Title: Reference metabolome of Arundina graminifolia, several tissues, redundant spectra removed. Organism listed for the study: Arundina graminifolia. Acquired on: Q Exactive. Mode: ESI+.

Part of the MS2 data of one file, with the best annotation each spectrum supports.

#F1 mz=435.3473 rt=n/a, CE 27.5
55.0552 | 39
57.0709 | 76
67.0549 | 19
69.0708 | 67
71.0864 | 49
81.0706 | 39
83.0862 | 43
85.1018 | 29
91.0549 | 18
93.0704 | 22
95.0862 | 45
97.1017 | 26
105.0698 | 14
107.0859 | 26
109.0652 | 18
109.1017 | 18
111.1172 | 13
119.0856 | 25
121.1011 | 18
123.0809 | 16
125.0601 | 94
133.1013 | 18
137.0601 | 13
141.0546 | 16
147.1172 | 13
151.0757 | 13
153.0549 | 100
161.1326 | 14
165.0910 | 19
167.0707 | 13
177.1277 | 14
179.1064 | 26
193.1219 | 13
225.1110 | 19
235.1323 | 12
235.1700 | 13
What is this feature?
Composition C27H47O4+; not identified further.
Fragment ions: 55.0552 C4H7+; 57.0709 C4H9+; 67.0549 C5H7+; 69.0708 C5H9+; 71.0864 C5H11+; 81.0706 C6H9+; 83.0862 C6H11+; 85.1018 C6H13+; 91.0549 C7H7+; 93.0704 C7H9+; 95.0862 C7H11+; 97.1017 C7H13+; 105.0698 C8H9+; 107.0859 C8H11+; 109.0652 C7H9O+; 109.1017 C8H13+; 111.1172 C8H15+; 119.0856 C9H11+; 121.1011 C9H13+; 123.0809 C8H11O+; 125.0601 C7H9O2+; 133.1013 C10H13+; 137.0601 C8H9O2+; 141.0546 C7H9O3+; 147.1172 C11H15+; 151.0757 C9H11O2+; 153.0549 C8H9O3+; 161.1326 C12H17+; 165.0910 C10H13O2+; 167.0707 C9H11O3+; 177.1277 C12H17O+; 179.1064 C11H15O2+; 193.1219 C12H17O2+; 235.1700 C15H23O2+

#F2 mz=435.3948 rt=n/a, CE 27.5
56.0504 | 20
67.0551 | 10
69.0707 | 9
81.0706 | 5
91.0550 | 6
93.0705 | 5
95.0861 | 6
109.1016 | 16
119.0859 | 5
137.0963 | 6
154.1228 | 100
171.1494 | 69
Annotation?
Composition C27H51N2O2+; not identified further.
Fragment ions: 56.0504 C3H6N+; 67.0551 C5H7+; 69.0707 C5H9+; 81.0706 C6H9+; 91.0550 C7H7+; 93.0705 C7H9+; 95.0861 C7H11+; 109.1016 C8H13+; 119.0859 C9H11+; 137.0963 C9H13O+; 154.1228 C9H16NO+; 171.1494 C9H19N2O+

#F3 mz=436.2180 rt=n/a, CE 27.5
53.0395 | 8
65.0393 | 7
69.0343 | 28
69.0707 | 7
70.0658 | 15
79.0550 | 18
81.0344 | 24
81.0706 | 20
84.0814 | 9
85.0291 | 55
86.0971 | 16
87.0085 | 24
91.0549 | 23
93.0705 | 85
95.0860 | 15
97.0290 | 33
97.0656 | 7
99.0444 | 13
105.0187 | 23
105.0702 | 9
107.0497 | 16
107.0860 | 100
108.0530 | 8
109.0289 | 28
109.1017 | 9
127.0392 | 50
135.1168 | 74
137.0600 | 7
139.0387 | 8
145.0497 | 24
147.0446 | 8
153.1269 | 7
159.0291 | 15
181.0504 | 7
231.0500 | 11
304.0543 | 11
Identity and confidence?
C19H34NO10+; most likely C19H30O10 as [M+NH4]+. No structure assigned.
Fragment ions: 53.0395 C4H5+; 65.0393 C5H5+; 69.0343 C4H5O+; 69.0707 C5H9+; 79.0550 C6H7+; 81.0344 C5H5O+; 81.0706 C6H9+; 85.0291 C4H5O2+; 87.0085 C3H3O3+; 91.0549 C7H7+; 93.0705 C7H9+; 95.0860 C7H11+; 97.0290 C5H5O2+; 97.0656 C6H9O+; 99.0444 C5H7O2+; 105.0187 C3H5O4+; 105.0702 C8H9+; 107.0497 C7H7O+; 107.0860 C8H11+; 109.0289 C6H5O2+; 109.1017 C8H13+; 127.0392 C6H7O3+; 135.1168 C10H15+; 137.0600 C8H9O2+; 139.0387 C7H7O3+; 145.0497 C6H9O4+; 147.0446 C9H7O2+; 153.1269 C10H17O+; 159.0291 C6H7O5+; 181.0504 C9H9O4+; 231.0500 C9H11O7+
Structure candidates for C19H30O10 [M+NH4]+, most likely first: CC(C)C1=CC(OC2OC(COC(=O)CC(=O)O)C(O)C(O)C2O)C(C)(O)CC1 0.10; CC(C)C1=C(OC2OC(COC(=O)CC(=O)O)C(O)C(O)C2O)CC(C)(O)CC1 0.04; other 0.86

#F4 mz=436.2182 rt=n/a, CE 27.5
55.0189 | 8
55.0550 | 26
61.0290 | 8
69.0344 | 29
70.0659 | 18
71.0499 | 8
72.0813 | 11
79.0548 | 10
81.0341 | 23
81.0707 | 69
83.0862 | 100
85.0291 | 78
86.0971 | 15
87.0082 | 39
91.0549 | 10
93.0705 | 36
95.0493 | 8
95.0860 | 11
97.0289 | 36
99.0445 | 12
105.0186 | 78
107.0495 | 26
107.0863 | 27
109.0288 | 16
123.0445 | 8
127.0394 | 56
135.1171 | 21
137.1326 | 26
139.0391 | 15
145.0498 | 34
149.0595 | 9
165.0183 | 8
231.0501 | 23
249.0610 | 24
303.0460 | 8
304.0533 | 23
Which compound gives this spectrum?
C19H34NO10+; most likely C19H30O10 as [M+NH4]+. No structure assigned.
Fragment ions: 55.0189 C3H3O+; 55.0550 C4H7+; 61.0290 C2H5O2+; 69.0344 C4H5O+; 71.0499 C4H7O+; 79.0548 C6H7+; 81.0341 C5H5O+; 81.0707 C6H9+; 83.0862 C6H11+; 85.0291 C4H5O2+; 87.0082 C3H3O3+; 91.0549 C7H7+; 93.0705 C7H9+; 95.0493 C6H7O+; 95.0860 C7H11+; 97.0289 C5H5O2+; 99.0445 C5H7O2+; 105.0186 C3H5O4+; 107.0495 C7H7O+; 107.0863 C8H11+; 109.0288 C6H5O2+; 123.0445 C7H7O2+; 127.0394 C6H7O3+; 135.1171 C10H15+; 137.1326 C10H17+; 139.0391 C7H7O3+; 145.0498 C6H9O4+; 149.0595 C9H9O2+; 165.0183 C8H5O4+; 231.0501 C9H11O7+; 249.0610 C9H13O8+ (C10H21NO2 lost)
Structure candidates for C19H30O10 [M+NH4]+, most likely first: CC(C)C1=C(OC2OC(COC(=O)CC(=O)O)C(O)C(O)C2O)CC(C)(O)CC1 0.15; CC(C)C1=CC(OC2OC(COC(=O)CC(=O)O)C(O)C(O)C2O)C(C)(O)CC1 0.15; other 0.70

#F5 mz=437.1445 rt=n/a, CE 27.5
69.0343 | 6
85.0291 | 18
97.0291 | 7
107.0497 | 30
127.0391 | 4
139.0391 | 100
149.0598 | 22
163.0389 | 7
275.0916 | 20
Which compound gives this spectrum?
[M+H]+ of C21H24O10; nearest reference OCC1OC(Oc2cc(O)c3c(c2)OC(c2ccc(O)cc2)C(O)C3)C(O)C(O)C1O, or a close isomer. (Flavonoids).
Fragment ions: 107.0497 C7H7O+; 139.0391 C7H7O3+; 149.0598 C9H9O2+; 163.0389 C9H7O3+; 275.0916 C15H15O5+ (C6H10O5 lost)

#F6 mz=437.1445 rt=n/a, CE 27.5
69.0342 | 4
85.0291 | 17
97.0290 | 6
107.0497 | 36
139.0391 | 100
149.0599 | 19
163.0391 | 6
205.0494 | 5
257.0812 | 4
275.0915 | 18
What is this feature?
C21H24O10, [M+H]+: OCC1OC(Oc2cc(O)c3c(c2)OC(c2ccc(O)cc2)C(O)C3)C(O)C(O)C1O or an isomer (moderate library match). (Phenylpropanoids and polyketides / Flavonoids).
Fragment ions: 107.0497 C7H7O+; 139.0391 C7H7O3+; 149.0599 C9H9O2+; 163.0391 C9H7O3+; 257.0812 C15H13O4+ (C6H12O6 lost); 275.0915 C15H15O5+ (C6H10O5 lost)

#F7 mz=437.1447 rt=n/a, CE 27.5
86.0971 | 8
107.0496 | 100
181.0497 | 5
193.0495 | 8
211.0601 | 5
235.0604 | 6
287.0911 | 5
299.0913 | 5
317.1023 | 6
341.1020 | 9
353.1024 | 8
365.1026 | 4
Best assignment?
[M+H]+, C21H24O10, O=C(CCc1ccc(O)cc1)c1c(O)cc(O)c(C2OC(CO)C(O)C(O)C2O)c1O, Nothofagin [level 2] The isomer Phloridzin (O=C(CCc1ccc(O)cc1)c1c(O)cc(O)cc1OC1OC(CO)C(O)C(O)C1O) fits about as well. Compound class: Linear 1,3-diarylpropanoids.
Fragment ions: 107.0496 C7H7O+; 181.0497 C9H9O4+; 193.0495 C10H9O4+; 211.0601 C10H11O5+; 235.0604 C12H11O5+; 299.0913 C17H15O5+ (C4H10O5 lost); 317.1023 C17H17O6+ (C4H8O4 lost); 341.1020 C19H17O6+ (C2H8O4 lost); 353.1024 C20H17O6+ (CH8O4 lost); 365.1026 C21H17O6+ (H8O4 lost)

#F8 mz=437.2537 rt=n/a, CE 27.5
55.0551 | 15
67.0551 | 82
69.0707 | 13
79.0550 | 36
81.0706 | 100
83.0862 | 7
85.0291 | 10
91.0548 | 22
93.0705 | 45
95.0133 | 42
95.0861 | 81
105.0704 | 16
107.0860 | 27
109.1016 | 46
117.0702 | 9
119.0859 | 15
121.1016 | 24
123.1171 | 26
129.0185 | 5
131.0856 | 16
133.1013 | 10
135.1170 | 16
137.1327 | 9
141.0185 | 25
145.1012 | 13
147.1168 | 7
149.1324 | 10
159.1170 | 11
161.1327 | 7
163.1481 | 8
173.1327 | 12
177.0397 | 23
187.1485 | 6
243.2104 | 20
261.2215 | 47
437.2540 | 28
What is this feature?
Composition C24H37O7+; not identified further.
Fragment ions: 55.0551 C4H7+; 67.0551 C5H7+; 69.0707 C5H9+; 79.0550 C6H7+; 81.0706 C6H9+; 83.0862 C6H11+; 85.0291 C4H5O2+; 91.0548 C7H7+; 93.0705 C7H9+; 95.0133 C5H3O2+; 95.0861 C7H11+; 105.0704 C8H9+; 107.0860 C8H11+; 109.1016 C8H13+; 117.0702 C9H9+; 119.0859 C9H11+; 121.1016 C9H13+; 123.1171 C9H15+; 129.0185 C5H5O4+; 131.0856 C10H11+; 133.1013 C10H13+; 135.1170 C10H15+; 137.1327 C10H17+; 141.0185 C6H5O4+; 145.1012 C11H13+; 147.1168 C11H15+; 149.1324 C11H17+; 159.1170 C12H15+; 161.1327 C12H17+; 163.1481 C12H19+; 173.1327 C13H17+; 177.0397 C6H9O6+; 187.1485 C14H19+; 243.2104 C18H27+ (C6H10O7 lost); 261.2215 C18H29O+ (C6H8O6 lost); 437.2540 C24H37O7+ precursor

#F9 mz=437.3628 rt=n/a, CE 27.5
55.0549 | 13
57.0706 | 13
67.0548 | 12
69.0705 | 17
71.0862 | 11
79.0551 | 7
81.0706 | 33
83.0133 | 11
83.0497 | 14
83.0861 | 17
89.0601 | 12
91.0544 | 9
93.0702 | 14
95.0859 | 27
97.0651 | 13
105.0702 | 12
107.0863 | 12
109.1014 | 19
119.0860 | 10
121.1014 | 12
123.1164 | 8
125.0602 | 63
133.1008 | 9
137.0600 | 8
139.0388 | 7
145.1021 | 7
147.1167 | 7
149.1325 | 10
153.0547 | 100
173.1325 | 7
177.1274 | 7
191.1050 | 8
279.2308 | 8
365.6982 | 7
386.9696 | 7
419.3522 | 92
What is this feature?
C27H49O4+; most likely C27H48O4 as [M+H]+. No structure assigned.
Fragment ions: 55.0549 C4H7+; 57.0706 C4H9+; 67.0548 C5H7+; 69.0705 C5H9+; 71.0862 C5H11+; 79.0551 C6H7+; 81.0706 C6H9+; 83.0133 C4H3O2+; 83.0497 C5H7O+; 83.0861 C6H11+; 91.0544 C7H7+; 93.0702 C7H9+; 95.0859 C7H11+; 97.0651 C6H9O+; 105.0702 C8H9+; 107.0863 C8H11+; 109.1014 C8H13+; 119.0860 C9H11+; 121.1014 C9H13+; 123.1164 C9H15+; 125.0602 C7H9O2+; 133.1008 C10H13+; 137.0600 C8H9O2+; 139.0388 C7H7O3+; 145.1021 C11H13+; 147.1167 C11H15+; 149.1325 C11H17+; 153.0547 C8H9O3+; 173.1325 C13H17+; 177.1274 C12H17O+; 419.3522 C27H47O3+ (H2O lost)

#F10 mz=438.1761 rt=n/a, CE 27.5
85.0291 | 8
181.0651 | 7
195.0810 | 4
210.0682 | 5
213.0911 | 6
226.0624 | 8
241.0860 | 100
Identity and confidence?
C21H28NO9+; most likely C21H24O9 as [M+NH4]+. No structure assigned.
Fragment ions: 85.0291 C4H5O2+; 181.0651 C13H9O+; 195.0810 C14H11O+; 213.0911 C14H13O2+; 241.0860 C15H13O3+ (C6H15NO6 lost)

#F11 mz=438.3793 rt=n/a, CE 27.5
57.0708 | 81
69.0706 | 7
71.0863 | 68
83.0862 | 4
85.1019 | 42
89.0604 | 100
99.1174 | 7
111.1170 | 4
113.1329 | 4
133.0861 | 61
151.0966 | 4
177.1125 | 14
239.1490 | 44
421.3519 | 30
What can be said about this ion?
C23H52NO6+; most likely C23H48O6 as [M+NH4]+. No structure assigned. Class: Organooxygen compounds.
Fragment ions: 57.0708 C4H9+; 69.0706 C5H9+; 71.0863 C5H11+; 83.0862 C6H11+; 85.1019 C6H13+; 99.1174 C7H15+; 111.1170 C8H15+; 113.1329 C8H17+; 151.0966 C6H15O4+; 239.1490 C10H23O6+ (C13H29N lost)
Structure candidates for C23H48O6 [M+NH4]+, most likely first: 2-[2-[2-[2-(2-tridecoxyethoxy)ethoxy]ethoxy]ethoxy]ethanol, CCCCCCCCCCCCCOCCOCCOCCOCCOCCO 0.30; other 0.70

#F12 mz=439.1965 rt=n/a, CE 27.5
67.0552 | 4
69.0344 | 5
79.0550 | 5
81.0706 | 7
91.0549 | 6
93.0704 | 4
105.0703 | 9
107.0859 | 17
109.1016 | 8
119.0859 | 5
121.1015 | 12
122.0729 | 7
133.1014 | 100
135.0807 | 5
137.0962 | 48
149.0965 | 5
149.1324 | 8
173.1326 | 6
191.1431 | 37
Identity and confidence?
Composition C22H31O9+; not identified further.
Fragment ions: 67.0552 C5H7+; 69.0344 C4H5O+; 79.0550 C6H7+; 81.0706 C6H9+; 91.0549 C7H7+; 93.0704 C7H9+; 105.0703 C8H9+; 107.0859 C8H11+; 109.1016 C8H13+; 119.0859 C9H11+; 121.1015 C9H13+; 133.1014 C10H13+; 135.0807 C9H11O+; 137.0962 C9H13O+; 149.0965 C10H13O+; 149.1324 C11H17+; 173.1326 C13H17+; 191.1431 C13H19O+

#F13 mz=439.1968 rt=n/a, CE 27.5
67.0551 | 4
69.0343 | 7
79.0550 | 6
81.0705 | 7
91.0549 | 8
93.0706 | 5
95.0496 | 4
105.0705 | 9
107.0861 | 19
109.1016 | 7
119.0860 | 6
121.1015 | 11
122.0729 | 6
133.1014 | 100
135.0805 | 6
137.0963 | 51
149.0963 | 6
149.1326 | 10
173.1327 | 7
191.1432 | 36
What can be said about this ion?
Composition C22H31O9+; not identified further.
Fragment ions: 67.0551 C5H7+; 69.0343 C4H5O+; 79.0550 C6H7+; 81.0705 C6H9+; 91.0549 C7H7+; 93.0706 C7H9+; 95.0496 C6H7O+; 105.0705 C8H9+; 107.0861 C8H11+; 109.1016 C8H13+; 119.0860 C9H11+; 121.1015 C9H13+; 133.1014 C10H13+; 135.0805 C9H11O+; 137.0963 C9H13O+; 149.0963 C10H13O+; 149.1326 C11H17+; 173.1327 C13H17+; 191.1432 C13H19O+

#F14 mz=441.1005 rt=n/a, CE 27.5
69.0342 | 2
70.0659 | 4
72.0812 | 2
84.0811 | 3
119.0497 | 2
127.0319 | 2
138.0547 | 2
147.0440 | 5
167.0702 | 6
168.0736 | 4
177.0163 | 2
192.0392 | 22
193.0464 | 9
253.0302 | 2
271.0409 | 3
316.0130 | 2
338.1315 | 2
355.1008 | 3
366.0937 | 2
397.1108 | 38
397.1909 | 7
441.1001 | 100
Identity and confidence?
C17H22NaO12+; most likely C17H22O12 as [M+Na]+. No structure assigned. Class: Organooxygen compounds.
Fragment ions: 69.0342 C4H5O+; 119.0497 C8H7O+; 147.0440 C9H7O2+; 167.0702 C9H11O3+; 177.0163 C7H6NaO4+; 192.0392 C8H9NaO4+•; 355.1008 C14H20NaO9+ (C3H2O3 lost); 397.1108 C16H22NaO10+ (CO2 lost); 441.1001 C17H22NaO12+ precursor
Structure candidates for C17H22O12 [M+Na]+, most likely first: COc1cc(O)cc(OC)c1OC1OC(COC(=O)CC(=O)O)C(O)C(O)C1O (in silico) 0.13; COc1cc(OC2OC(COC(=O)CC(=O)O)C(O)C(O)C2O)cc(OC)c1O (in silico) 0.11; other 0.76

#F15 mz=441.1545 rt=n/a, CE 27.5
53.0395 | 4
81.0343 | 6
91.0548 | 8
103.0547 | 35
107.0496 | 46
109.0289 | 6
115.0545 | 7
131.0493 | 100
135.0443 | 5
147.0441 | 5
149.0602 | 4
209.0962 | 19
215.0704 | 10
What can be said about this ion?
Best ion formula, uncertain: C24H25O8+.
Fragment ions: 53.0395 C4H5+; 81.0343 C5H5O+; 91.0548 C7H7+; 103.0547 C8H7+; 107.0496 C7H7O+; 109.0289 C6H5O2+; 115.0545 C9H7+; 131.0493 C9H7O+; 135.0443 C8H7O2+; 147.0441 C9H7O2+; 149.0602 C9H9O2+; 209.0962 C15H13O+; 215.0704 C13H11O3+

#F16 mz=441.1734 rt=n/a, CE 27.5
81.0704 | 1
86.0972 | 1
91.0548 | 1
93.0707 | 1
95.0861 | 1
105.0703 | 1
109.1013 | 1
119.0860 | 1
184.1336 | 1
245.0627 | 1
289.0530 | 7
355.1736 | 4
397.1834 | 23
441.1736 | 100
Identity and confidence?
C19H30NaO10+; most likely C19H30O10 as [M+Na]+. No structure assigned.
Fragment ions: 81.0704 C6H9+; 91.0548 C7H7+; 93.0707 C7H9+; 95.0861 C7H11+; 105.0703 C8H9+; 109.1013 C8H13+; 119.0860 C9H11+; 289.0530 C9H14NaO9+ (C10H16O lost); 355.1736 C16H28NaO7+ (C3H2O3 lost); 397.1834 C18H30NaO8+ (CO2 lost); 441.1736 C19H30NaO10+ precursor

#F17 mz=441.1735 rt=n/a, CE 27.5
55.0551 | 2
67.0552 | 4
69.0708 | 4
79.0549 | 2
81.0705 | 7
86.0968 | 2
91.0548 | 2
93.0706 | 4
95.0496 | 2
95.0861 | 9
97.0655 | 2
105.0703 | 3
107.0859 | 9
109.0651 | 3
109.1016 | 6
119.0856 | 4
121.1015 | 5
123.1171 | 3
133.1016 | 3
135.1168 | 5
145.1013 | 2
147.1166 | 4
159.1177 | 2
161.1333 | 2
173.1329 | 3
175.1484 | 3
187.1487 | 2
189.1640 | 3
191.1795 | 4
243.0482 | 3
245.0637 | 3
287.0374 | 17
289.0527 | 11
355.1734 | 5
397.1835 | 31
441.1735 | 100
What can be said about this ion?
C19H30NaO10+; most likely C19H30O10 as [M+Na]+. No structure assigned.
Fragment ions: 55.0551 C4H7+; 67.0552 C5H7+; 69.0708 C5H9+; 79.0549 C6H7+; 81.0705 C6H9+; 91.0548 C7H7+; 93.0706 C7H9+; 95.0496 C6H7O+; 95.0861 C7H11+; 97.0655 C6H9O+; 105.0703 C8H9+; 107.0859 C8H11+; 109.0651 C7H9O+; 109.1016 C8H13+; 119.0856 C9H11+; 121.1015 C9H13+; 123.1171 C9H15+; 133.1016 C10H13+; 135.1168 C10H15+; 145.1013 C11H13+; 147.1166 C11H15+; 159.1177 C12H15+; 161.1333 C12H17+; 173.1329 C13H17+; 175.1484 C13H19+; 187.1487 C14H19+; 189.1640 C14H21+; 191.1795 C14H23+; 243.0482 C8H12NaO7+ (C11H18O3 lost); 245.0637 C8H14NaO7+ (C11H16O3 lost); 287.0374 C9H12NaO9+ (C10H18O lost); 355.1734 C16H28NaO7+ (C3H2O3 lost); 397.1835 C18H30NaO8+ (CO2 lost); 441.1735 C19H30NaO10+ precursor
Structure candidates for C19H30O10 [M+Na]+, most likely first: CC(C)C1=CC(OC2OC(COC(=O)CC(=O)O)C(O)C(O)C2O)C(C)(O)CC1 0.07; C=CC(C)(O)CCC=C(C)COC1OC(COC(=O)CC(=O)O)C(O)C(O)C1O (in silico) 0.03; other 0.90

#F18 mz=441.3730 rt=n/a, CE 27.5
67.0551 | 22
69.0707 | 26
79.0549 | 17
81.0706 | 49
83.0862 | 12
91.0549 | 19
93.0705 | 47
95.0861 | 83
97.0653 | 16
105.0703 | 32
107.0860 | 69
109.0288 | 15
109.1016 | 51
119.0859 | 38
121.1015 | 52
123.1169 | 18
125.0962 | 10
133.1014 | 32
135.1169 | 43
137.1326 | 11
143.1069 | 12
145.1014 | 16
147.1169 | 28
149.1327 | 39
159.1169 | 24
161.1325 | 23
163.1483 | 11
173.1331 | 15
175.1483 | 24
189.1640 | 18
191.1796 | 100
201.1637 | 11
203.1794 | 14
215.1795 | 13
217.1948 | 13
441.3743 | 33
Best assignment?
Composition C30H49O2+; not identified further. Class: Prenol lipids.
Fragment ions: 67.0551 C5H7+; 69.0707 C5H9+; 79.0549 C6H7+; 81.0706 C6H9+; 83.0862 C6H11+; 91.0549 C7H7+; 93.0705 C7H9+; 95.0861 C7H11+; 97.0653 C6H9O+; 105.0703 C8H9+; 107.0860 C8H11+; 109.0288 C6H5O2+; 109.1016 C8H13+; 119.0859 C9H11+; 121.1015 C9H13+; 123.1169 C9H15+; 125.0962 C8H13O+; 133.1014 C10H13+; 135.1169 C10H15+; 137.1326 C10H17+; 143.1069 C8H15O2+; 145.1014 C11H13+; 147.1169 C11H15+; 149.1327 C11H17+; 159.1169 C12H15+; 161.1325 C12H17+; 163.1483 C12H19+; 173.1331 C13H17+; 175.1483 C13H19+; 189.1640 C14H21+; 191.1796 C14H23+; 201.1637 C15H21+; 203.1794 C15H23+; 215.1795 C16H23+; 217.1948 C16H25+; 441.3743 C30H49O2+ precursor
Structure candidates for C30H48O2 [M+H]+, most likely first: allobetulone, CC1(C)CCC23CCC4(C)C(CCC5C6(C)CCC(=O)C(C)(C)C6CCC54C)C2C1OC3 0.08; Betulinaldehyde, C=C(C)C1CCC2(C=O)CCC3(C)C(CCC4C5(C)CCC(O)C(C)(C)C5CCC43C)C12 0.04; CC1(C)CCC23CCC4(C)C(CCC5C6(C)C(=O)CCC(C)(C)C6CCC54C)C2C1OC3 0.04; C=C(C=O)C1CCC2(C)CCC3(C)C(CCC4C5(C)CCC(O)C(C)(C)C5CCC43C)C12 0.03; other 0.81
